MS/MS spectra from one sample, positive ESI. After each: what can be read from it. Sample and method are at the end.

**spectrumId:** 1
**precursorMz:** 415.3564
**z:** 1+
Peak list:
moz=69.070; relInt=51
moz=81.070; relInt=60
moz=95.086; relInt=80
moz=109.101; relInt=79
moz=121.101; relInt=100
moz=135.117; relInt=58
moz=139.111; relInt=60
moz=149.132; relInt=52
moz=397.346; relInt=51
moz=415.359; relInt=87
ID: Level 3: related to the [M+H-H2O]+ ion of 24(S)-hydroxycholesterol, CC(C)C(O)CCC(C)C1CCC2C3CC=C4CC(O)CCC4(C)C3CCC12C, with +CH2O (+30.0106 Da). Ion formula C28H47O2+. The scaffold is a hypothesis. tR 18.5 min.
Peaks: 69.070 C5H9+ | 81.070 C6H9+ | 95.086 C7H11+ | 109.101 C8H13+ | 121.101 C9H13+ | 135.117 C10H15+ | 139.111 C9H15O+ | 149.132 C11H17+ | 397.346 C28H45O+ (H2O lost) | 415.359 C28H47O2+ (precursor)

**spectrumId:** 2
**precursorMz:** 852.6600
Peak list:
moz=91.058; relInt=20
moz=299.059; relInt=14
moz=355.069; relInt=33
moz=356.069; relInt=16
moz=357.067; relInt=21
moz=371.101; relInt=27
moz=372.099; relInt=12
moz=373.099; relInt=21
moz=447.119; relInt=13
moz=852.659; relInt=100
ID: Not annotated. tR 18.7 min.

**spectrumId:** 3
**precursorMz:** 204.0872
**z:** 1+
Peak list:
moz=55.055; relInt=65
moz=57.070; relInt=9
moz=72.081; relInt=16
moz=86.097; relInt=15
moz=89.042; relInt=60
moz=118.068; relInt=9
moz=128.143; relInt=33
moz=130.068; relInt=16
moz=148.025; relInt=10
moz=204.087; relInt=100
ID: The ion is C9H18NS2+. tR 18.9 min.
Peaks: 55.055 C4H7+ (C5H11NS2 lost) | 57.070 C4H9+ (C5H9NS2 lost) | 72.081 C4H10N+ (C5H8S2 lost) | 86.097 C5H12N+ (C4H6S2 lost) | 89.042 C4H9S+ (C5H9NS lost) | 118.068 C5H12NS+ (C4H6S lost) | 128.143 C8H18N+ (CS2 lost) | 130.068 C6H12NS+ (C3H6S lost) | 148.025 C5H10NS2+ (C4H8 lost) | 204.087 C9H18NS2+ (precursor)

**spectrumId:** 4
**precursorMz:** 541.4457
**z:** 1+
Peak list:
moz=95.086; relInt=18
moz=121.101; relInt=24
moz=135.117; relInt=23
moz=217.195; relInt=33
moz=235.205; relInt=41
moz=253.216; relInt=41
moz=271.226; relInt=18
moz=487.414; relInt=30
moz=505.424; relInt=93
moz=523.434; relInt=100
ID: The ion is C32H61O6+. tR 18.9 min.
Peaks: 95.086 C7H11+ | 121.101 C9H13+ | 135.117 C10H15+ | 217.195 C16H25+ | 235.205 C16H27O+ | 253.216 C16H29O2+ | 271.226 C16H31O3+ | 487.414 C32H55O3+ (3 H2O lost) | 505.424 C32H57O4+ (2 H2O lost) | 523.434 C32H59O5+ (H2O lost)

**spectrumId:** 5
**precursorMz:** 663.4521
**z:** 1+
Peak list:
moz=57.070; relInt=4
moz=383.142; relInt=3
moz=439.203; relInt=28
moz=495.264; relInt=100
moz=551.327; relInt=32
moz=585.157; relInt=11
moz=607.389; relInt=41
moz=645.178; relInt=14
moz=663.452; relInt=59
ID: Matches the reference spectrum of Tris(2,4-di-tert-butylphenyl)phosphate. Formula C42H63O4P, ion [M+H]+, structure CC(C)(C)c1ccc(OP(=O)(Oc2ccc(C(C)(C)C)cc2C(C)(C)C)Oc2ccc(C(C)(C)C)cc2C(C)(C)C)c(C(C)(C)C)c1. tR 18.9 min.
Peaks: 439.203 C26H32O4P+ | 495.264 C30H40O4P+ (C12H24 lost) | 551.327 C34H48O4P+ (C8H16 lost) | 607.389 C38H56O4P+ (C4H8 lost) | 663.452 C42H64O4P+ (precursor)

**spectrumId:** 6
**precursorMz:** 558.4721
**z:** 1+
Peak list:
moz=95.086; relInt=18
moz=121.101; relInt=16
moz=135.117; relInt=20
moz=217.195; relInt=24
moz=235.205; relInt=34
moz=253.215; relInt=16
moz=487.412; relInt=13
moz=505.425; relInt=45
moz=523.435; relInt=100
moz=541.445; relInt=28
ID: Likely formula C32H60O6 ([M+NH4]+, ion C32H64NO6+). tR 19.0 min.
Peaks: 95.086 C7H11+ | 121.101 C9H13+ | 135.117 C10H15+ | 217.195 C16H25+ | 235.205 C16H27O+ | 253.215 C16H29O2+ | 505.425 C32H57O4+ (2 H2O + NH3 lost) | 523.435 C32H59O5+ (H2O + NH3 lost) | 541.445 C32H61O6+ (NH3 lost)
Structure candidates for C32H60O6 [M+NH4]+, most likely first: Malyngolide dimer, CCCCCCCCCC1(CO)CCC(C)C(=O)OC(CO)(CCCCCCCCC)CCC(C)C(=O)O1, p=15% | not listed, p=85%

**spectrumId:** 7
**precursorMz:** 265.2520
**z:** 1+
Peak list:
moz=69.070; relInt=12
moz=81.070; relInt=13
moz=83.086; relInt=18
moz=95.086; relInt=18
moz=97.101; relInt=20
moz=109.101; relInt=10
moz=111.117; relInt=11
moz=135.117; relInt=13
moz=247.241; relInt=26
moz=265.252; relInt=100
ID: C18H34O2, seen as [M+H-H2O]+: FA 18:1. Class: fatty acid. tR 19.1 min.
Peaks: 69.070 C5H9+ (C13H24O lost) | 81.070 C6H9+ (C12H24O lost) | 83.086 C6H11+ (C12H22O lost) | 95.086 C7H11+ (C11H22O lost) | 97.101 C7H13+ (C11H20O lost) | 109.101 C8H13+ (C10H20O lost) | 111.117 C8H15+ (C10H18O lost) | 135.117 C10H15+ (C8H18O lost) | 247.241 C18H31+ (H2O lost) | 265.252 C18H33O+ (precursor)

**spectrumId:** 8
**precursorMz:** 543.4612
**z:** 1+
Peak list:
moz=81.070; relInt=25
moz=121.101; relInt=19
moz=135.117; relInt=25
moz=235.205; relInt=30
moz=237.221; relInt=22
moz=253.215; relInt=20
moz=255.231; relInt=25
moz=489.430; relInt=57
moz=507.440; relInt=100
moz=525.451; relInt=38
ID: Likely formula C32H62O6 ([M+H]+, ion C32H63O6+). tR 19.3 min.
Peaks: 81.070 C6H9+ | 121.101 C9H13+ | 135.117 C10H15+ | 235.205 C16H27O+ | 237.221 C16H29O+ | 253.215 C16H29O2+ | 255.231 C16H31O2+ | 489.430 C32H57O3+ (3 H2O lost) | 507.440 C32H59O4+ (2 H2O lost) | 525.451 C32H61O5+ (H2O lost)

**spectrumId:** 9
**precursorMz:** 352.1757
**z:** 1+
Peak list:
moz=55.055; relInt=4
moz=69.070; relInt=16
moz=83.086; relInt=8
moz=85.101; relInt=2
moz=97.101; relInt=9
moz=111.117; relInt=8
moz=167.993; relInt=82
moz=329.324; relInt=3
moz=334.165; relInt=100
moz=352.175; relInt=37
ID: Likely formula C19H29NOS2 ([M+H]+, ion C19H30NOS2+). Likely class: Benzothiazoles. tR 19.3 min.
Peaks: 55.055 C4H7+ | 69.070 C5H9+ | 83.086 C6H11+ | 97.101 C7H13+ | 111.117 C8H15+ | 167.993 C7H6NS2+ (C12H24O lost) | 334.165 C19H28NS2+ (H2O lost) | 352.175 C19H30NOS2+ (precursor)
Structure candidates for C19H29NOS2 [M+H]+, most likely first: 1-(1,3-benzothiazol-2-ylsulfanyl)dodecan-2-ol, CCCCCCCCCCC(O)CSc1nc2ccccc2s1, p=47% | CCCCCCCCCC(C)(O)CSc1nc2ccccc2s1 (in silico), p=3% | not listed, p=50%

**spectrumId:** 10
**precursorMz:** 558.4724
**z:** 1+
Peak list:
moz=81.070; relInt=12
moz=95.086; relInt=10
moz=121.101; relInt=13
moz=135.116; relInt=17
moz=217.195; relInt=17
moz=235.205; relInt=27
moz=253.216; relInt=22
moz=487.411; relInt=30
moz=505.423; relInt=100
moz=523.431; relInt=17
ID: Likely formula C32H60O6 ([M+NH4]+, ion C32H64NO6+). tR 19.4 min.
Peaks: 81.070 C6H9+ | 95.086 C7H11+ | 121.101 C9H13+ | 135.116 C10H15+ | 217.195 C16H25+ | 235.205 C16H27O+ | 253.216 C16H29O2+ | 505.423 C32H57O4+ (2 H2O + NH3 lost)
Structure candidates for C32H60O6 [M+NH4]+, most likely first: Malyngolide dimer, CCCCCCCCCC1(CO)CCC(C)C(=O)OC(CO)(CCCCCCCCC)CCC(C)C(=O)O1, p=15% | not listed, p=85%

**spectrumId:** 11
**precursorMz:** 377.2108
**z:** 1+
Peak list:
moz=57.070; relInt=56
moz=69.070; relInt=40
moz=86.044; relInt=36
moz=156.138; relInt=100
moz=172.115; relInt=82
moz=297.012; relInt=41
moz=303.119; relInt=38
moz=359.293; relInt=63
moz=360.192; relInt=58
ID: Unknown. tR 19.5 min.

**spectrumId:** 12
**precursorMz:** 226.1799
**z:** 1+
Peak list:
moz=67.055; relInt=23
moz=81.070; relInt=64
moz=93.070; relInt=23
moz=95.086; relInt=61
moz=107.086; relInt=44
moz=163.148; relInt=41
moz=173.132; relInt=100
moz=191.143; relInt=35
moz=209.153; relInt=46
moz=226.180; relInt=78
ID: The ion is C13H24NO2+. tR 19.5 min.
Peaks: 67.055 C5H7+ (C8H17NO2 lost) | 81.070 C6H9+ (C7H15NO2 lost) | 93.070 C7H9+ (C6H15NO2 lost) | 95.086 C7H11+ (C6H13NO2 lost) | 107.086 C8H11+ (C5H13NO2 lost) | 163.148 C12H19+ (CH5NO2 lost) | 173.132 C13H17+ (2 H2O + NH3 lost) | 191.143 C13H19O+ (H2O + NH3 lost) | 209.153 C13H21O2+ (NH3 lost) | 226.180 C13H24NO2+ (precursor)

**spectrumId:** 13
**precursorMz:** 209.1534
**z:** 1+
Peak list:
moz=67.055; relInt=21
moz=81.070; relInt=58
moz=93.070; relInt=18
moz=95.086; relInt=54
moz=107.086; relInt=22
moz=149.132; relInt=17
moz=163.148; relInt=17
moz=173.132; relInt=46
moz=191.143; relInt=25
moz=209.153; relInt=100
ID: The ion is C13H21O2+. tR 19.6 min.
Peaks: 67.055 C5H7+ (C8H14O2 lost) | 81.070 C6H9+ (C7H12O2 lost) | 93.070 C7H9+ (C6H12O2 lost) | 95.086 C7H11+ (C6H10O2 lost) | 107.086 C8H11+ (C5H10O2 lost) | 149.132 C11H17+ (C2H4O2 lost) | 163.148 C12H19+ (CH2O2 lost) | 173.132 C13H17+ (2 H2O lost) | 191.143 C13H19O+ (H2O lost) | 209.153 C13H21O2+ (precursor)

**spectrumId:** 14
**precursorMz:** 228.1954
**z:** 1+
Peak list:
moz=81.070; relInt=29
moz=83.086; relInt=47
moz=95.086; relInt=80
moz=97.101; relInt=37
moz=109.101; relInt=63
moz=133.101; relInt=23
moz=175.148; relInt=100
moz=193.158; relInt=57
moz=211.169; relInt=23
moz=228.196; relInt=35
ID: The ion is C13H26NO2+. tR 19.8 min.
Peaks: 81.070 C6H9+ (C7H17NO2 lost) | 83.086 C6H11+ (C7H15NO2 lost) | 95.086 C7H11+ (C6H15NO2 lost) | 97.101 C7H13+ (C6H13NO2 lost) | 109.101 C8H13+ (C5H13NO2 lost) | 133.101 C10H13+ (C3H13NO2 lost) | 175.148 C13H19+ (2 H2O + NH3 lost) | 193.158 C13H21O+ (H2O + NH3 lost) | 211.169 C13H23O2+ (NH3 lost) | 228.196 C13H26NO2+ (precursor)

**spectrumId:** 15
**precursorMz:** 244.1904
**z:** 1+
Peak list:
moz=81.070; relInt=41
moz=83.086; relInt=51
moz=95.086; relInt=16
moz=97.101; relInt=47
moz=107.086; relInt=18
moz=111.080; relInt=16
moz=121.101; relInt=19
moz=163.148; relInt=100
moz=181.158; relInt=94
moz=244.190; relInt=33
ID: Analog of Brassylic acid (O=C(O)CCCCCCCCCCCC(=O)O); mass difference -0.9840, +HN -O. Likely C13H25NO3, observed as [M+H]+. Reads as O replaced by NH (such as acid to amide). The link is tentative. tR 19.8 min.
Peaks: 81.070 C6H9+ (C7H17NO3 lost) | 83.086 C6H11+ (C7H15NO3 lost) | 95.086 C7H11+ (C6H15NO3 lost) | 97.101 C7H13+ (C6H13NO3 lost) | 107.086 C8H11+ (C5H15NO3 lost) | 111.080 C7H11O+ (C6H15NO2 lost) | 121.101 C9H13+ (C4H13NO3 lost) | 163.148 C12H19+ (CH7NO3 lost) | 181.158 C12H21O+ (CH5NO2 lost) | 244.190 C13H26NO3+ (precursor)

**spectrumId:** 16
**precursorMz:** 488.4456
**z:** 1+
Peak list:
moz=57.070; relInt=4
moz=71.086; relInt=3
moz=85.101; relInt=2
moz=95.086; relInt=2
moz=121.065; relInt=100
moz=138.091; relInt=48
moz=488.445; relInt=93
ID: Putatively N-Tetracosanoyltyramine (C32H57NO2, [M+H]+): CCCCCCCCCCCCCCCCCCCCCCCC(=O)NCCc1ccc(O)cc1 Branching and double-bond position are not determined by this spectrum. Belongs to Benzenoids > Phenols. tR 19.8 min.
Peaks: 57.070 C4H9+ | 71.086 C5H11+ | 85.101 C6H13+ | 95.086 C7H11+ | 121.065 C8H9O+ | 138.091 C8H12NO+ | 488.445 C32H58NO2+ (precursor)

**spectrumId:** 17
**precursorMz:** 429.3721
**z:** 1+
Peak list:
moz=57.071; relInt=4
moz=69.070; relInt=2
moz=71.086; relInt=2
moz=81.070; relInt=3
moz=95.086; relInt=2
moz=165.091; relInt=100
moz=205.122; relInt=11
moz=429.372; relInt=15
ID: The ion is C29H49O2+. Likely class: Prenol lipids. tR 19.9 min.
Peaks: 165.091 C10H13O2+ | 205.122 C13H17O2+ | 429.372 C29H49O2+ (precursor)

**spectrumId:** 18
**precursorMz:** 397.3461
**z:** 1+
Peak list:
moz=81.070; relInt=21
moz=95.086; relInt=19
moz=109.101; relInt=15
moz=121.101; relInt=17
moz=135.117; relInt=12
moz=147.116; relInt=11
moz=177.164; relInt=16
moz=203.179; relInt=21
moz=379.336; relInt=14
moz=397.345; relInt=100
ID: The ion is C28H45O+. tR 20.1 min.
Peaks: 81.070 C6H9+ | 95.086 C7H11+ | 109.101 C8H13+ | 121.101 C9H13+ | 135.117 C10H15+ | 147.116 C11H15+ | 177.164 C13H21+ | 203.179 C15H23+ (C13H22O lost) | 379.336 C28H43+ (H2O lost) | 397.345 C28H45O+ (precursor)

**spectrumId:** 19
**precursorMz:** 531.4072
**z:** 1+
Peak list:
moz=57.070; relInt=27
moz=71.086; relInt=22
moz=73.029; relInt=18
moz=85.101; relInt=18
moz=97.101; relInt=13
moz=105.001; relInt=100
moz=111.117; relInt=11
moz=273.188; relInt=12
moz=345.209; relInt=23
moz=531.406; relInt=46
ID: Level 3: C30H58O5S | [M+H]+ | CCCCCC(O)CCCCCCOC(=O)CCSCCC(=O)OCCCCCCCCCCCC or isomer Chain, branch and double-bond positions are not determined. Belongs to Organic acids and derivatives / Carboxylic acids and derivatives. tR 20.1 min.
Peaks: 71.086 C5H11+ | 73.029 C3H5O2+ | 85.101 C6H13+ | 97.101 C7H13+ | 105.001 C3H5O2S+ | 111.117 C8H15+ | 273.188 C15H29O2S+ | 345.209 C18H33O4S+ (C12H26O lost) | 531.406 C30H59O5S+ (precursor)

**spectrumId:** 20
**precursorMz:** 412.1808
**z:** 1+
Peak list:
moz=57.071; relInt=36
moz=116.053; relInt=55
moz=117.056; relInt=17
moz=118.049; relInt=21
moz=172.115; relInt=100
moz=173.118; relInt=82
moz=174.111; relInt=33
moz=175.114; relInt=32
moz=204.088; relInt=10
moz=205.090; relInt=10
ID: Unknown. tR 20.2 min.

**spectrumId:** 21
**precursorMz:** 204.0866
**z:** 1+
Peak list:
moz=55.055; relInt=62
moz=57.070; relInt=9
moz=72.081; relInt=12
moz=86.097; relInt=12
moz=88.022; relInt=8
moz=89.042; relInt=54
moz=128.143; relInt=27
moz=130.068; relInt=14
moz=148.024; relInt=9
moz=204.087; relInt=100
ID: The ion is C9H18NS2+. tR 20.3 min.
Peaks: 55.055 C4H7+ (C5H11NS2 lost) | 57.070 C4H9+ (C5H9NS2 lost) | 72.081 C4H10N+ (C5H8S2 lost) | 86.097 C5H12N+ (C4H6S2 lost) | 88.022 C3H6NS+ (C6H12S lost) | 89.042 C4H9S+ (C5H9NS lost) | 128.143 C8H18N+ (CS2 lost) | 130.068 C6H12NS+ (C3H6S lost) | 148.024 C5H10NS2+ (C4H8 lost) | 204.087 C9H18NS2+ (precursor)

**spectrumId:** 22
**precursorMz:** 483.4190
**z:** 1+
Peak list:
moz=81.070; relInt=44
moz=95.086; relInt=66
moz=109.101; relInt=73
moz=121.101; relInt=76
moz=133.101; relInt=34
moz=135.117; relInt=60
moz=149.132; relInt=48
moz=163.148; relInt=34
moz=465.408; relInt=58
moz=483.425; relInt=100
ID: Not annotated. tR 20.5 min.

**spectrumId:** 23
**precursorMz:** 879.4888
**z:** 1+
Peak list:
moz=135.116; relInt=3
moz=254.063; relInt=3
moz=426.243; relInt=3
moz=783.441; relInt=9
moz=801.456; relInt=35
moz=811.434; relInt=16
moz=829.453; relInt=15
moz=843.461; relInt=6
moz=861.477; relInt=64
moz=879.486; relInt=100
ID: Unknown. tR 21.0 min.

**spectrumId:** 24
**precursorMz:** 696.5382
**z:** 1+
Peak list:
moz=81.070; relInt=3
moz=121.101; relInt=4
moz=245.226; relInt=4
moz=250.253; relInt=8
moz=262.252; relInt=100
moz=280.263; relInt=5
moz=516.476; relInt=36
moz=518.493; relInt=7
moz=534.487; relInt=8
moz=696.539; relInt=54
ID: Likely formula C40H73NO8 ([M+H]+, ion C40H74NO8+). Likely class: Sphingolipids. tR 21.1 min.
Peaks: 250.253 C17H32N+ | 262.252 C18H32N+ | 280.263 C18H34NO+ | 516.476 C34H62NO2+ (C6H12O6 lost) | 518.493 C34H64NO2+ (C6H10O6 lost) | 534.487 C34H64NO3+ (C6H10O5 lost) | 696.539 C40H74NO8+ (precursor)

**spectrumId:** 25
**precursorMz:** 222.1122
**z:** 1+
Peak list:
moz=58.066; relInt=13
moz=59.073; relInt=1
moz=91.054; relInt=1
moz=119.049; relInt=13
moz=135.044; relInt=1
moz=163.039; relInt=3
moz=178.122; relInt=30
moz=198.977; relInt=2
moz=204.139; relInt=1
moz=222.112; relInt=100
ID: The ion is C12H16NO3+. tR 21.9 min.
Peaks: 58.066 C3H8N+ (C9H8O3 lost) | 119.049 C8H7O+ (C4H9NO2 lost) | 135.044 C8H7O2+ (C4H9NO lost) | 163.039 C9H7O3+ (C3H9N lost) | 178.122 C11H16NO+ (CO2 lost) | 222.112 C12H16NO3+ (precursor)
Structure candidates for C12H16NO3 [M]+, most likely first: C[N+](C)(C)CC(=O)c1ccc(C(=O)O)cc1 (in silico), p=9% | C[N+](C)(C)C(C(=O)O)C(=O)c1ccccc1 (in silico), p=7% | not listed, p=84%

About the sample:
Organism: Solanum caavurana
Instrument: Q Exactive Plus
Study design: Herbarium leaf specimens from 15 Solanum species were profiled by untargeted LC-MS/MS. The design is a survey of species chemistry, with no treatment groups.
Preparation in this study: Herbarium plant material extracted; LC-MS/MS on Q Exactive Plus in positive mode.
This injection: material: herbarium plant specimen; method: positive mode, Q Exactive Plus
Title: RFA Herbarium Solanum samples 2018
